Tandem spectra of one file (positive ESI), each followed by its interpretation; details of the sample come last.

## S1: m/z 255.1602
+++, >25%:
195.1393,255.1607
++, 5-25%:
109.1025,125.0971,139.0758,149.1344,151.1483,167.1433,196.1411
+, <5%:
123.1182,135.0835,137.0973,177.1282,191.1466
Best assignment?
Fragment formulas: 195.1393 C12H19O2+, 151.1483 C11H19+, 139.0758 C8H11O2+, 109.1025 C8H13+. The ion is C14H23O4+. tR 5.0 min.

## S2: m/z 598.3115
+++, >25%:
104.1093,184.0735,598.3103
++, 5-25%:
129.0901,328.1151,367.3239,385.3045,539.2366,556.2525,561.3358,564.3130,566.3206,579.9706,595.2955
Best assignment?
The ion is C28H50NNaO9P+. Class: Glycerophospholipids. Another ion of the same compound would help confirm this. tR 4.7 min.

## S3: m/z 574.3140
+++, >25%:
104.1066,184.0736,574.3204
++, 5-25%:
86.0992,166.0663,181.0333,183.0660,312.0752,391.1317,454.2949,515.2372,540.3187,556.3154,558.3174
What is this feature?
The ion is C26H50NNaO9P+. Class: Glycerophospholipids. Another ion of the same compound would help confirm this. tR 4.8 min.

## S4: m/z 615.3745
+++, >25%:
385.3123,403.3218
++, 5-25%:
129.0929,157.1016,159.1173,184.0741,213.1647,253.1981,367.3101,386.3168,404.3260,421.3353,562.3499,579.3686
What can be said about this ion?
Peaks explained: 421.3353 C26H45O4+, 403.3218 C26H43O3+, 385.3123 C26H41O2+, 253.1981 C19H25+, 213.1647 C16H21+, 159.1173 C12H15+. C32H55O11+; most likely C32H54O11 as [M+H]+. No structure assigned. tR 4.7 min.

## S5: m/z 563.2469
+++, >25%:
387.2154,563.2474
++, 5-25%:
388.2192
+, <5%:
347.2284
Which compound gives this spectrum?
C27H40NaO11+; most likely C27H40O11 as [M+Na]+. No structure assigned. tR 5.0 min.

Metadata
Species: Homo sapiens
Mass spectrometer: maXis 4G
Preparation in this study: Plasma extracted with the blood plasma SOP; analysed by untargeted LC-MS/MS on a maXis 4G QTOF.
Clinical group: healthy
Material: blood plasma
Title: Nobel twin study blood plasma
